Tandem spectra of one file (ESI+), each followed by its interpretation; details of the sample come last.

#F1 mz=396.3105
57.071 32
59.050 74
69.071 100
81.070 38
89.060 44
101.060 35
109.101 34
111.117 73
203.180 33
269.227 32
Likely formula C23H38O4 ([M+NH4]+, ion C23H42NO4+). (p = 0.98). RT = 25.7 min.
Peak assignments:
  269.227 = C20H29+
  203.180 = C15H23+
  111.117 = C8H15+
  109.101 = C8H13+
  101.060 = C5H9O2+
  81.070 = C6H9+
  69.071 = C5H9+
  59.050 = C3H7O+
  57.071 = C4H9+

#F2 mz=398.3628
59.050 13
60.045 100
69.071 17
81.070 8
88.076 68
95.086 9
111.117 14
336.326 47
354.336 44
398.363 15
Composition C24H48NO3+; not identified further. (p = 0.99). RT = 25.9 min.
Peak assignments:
  398.363 = C24H48NO3+ (precursor)
  111.117 = C8H15+
  95.086 = C7H11+
  88.076 = C4H10NO+
  81.070 = C6H9+
  69.071 = C5H9+
  60.045 = C2H6NO+
  59.050 = C3H7O+

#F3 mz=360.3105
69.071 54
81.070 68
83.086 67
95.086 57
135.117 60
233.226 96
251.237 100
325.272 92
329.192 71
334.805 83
Composition C20H42NO4+; not identified further. (p = 1.00). RT = 26.7 min.
Peak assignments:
  251.237 = C17H31O+
  135.117 = C10H15+
  95.086 = C7H11+
  83.086 = C6H11+
  81.070 = C6H9+
  69.071 = C5H9+

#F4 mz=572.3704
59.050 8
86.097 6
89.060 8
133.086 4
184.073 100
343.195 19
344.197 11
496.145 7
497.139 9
lysophosphatidylcholine; LPC 22:4; C30H54NO7P; [M+H]+. RT = 25.8 min.
Peak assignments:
  184.073 = C5H15NO4P+
  86.097 = C5H12N+
  59.050 = C3H7O+

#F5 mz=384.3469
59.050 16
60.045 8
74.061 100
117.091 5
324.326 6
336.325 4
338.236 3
Composition C23H46NO3+; not identified further. (p = 0.98). RT = 25.2 min.
Peak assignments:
  117.091 = C6H13O2+
  74.061 = C3H8NO+
  60.045 = C2H6NO+
  59.050 = C3H7O+

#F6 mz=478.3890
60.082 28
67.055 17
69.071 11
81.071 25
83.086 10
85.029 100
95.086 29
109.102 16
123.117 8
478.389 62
Composition C29H52NO4+; not identified further. (p = 1.00). RT = 25.3 min.
Peak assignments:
  478.389 = C29H52NO4+ (precursor)
  123.117 = C9H15+
  109.102 = C8H13+
  95.086 = C7H11+
  85.029 = C4H5O2+
  83.086 = C6H11+
  81.071 = C6H9+
  69.071 = C5H9+
  67.055 = C5H7+
  60.082 = C3H10N+

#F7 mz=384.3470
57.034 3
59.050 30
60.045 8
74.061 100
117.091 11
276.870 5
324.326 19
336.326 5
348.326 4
Composition C23H46NO3+; not identified further. (p = 0.98). RT = 24.8 min.
Peak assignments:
  117.091 = C6H13O2+
  74.061 = C3H8NO+
  60.045 = C2H6NO+
  59.050 = C3H7O+

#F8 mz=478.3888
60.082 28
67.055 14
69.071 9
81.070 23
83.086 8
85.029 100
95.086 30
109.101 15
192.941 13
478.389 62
Composition C29H52NO4+; not identified further. (p = 1.00). RT = 25.9 min.
Peak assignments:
  478.389 = C29H52NO4+ (precursor)
  109.101 = C8H13+
  95.086 = C7H11+
  85.029 = C4H5O2+
  83.086 = C6H11+
  81.070 = C6H9+
  69.071 = C5H9+
  67.055 = C5H7+
  60.082 = C3H10N+

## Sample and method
Source: Vulcanidas insolatus
Mass spectrometer: Q Exactive
Preparation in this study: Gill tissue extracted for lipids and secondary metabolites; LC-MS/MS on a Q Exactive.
Material: gill tissue
Data set: Bathymodiolus comp
Repository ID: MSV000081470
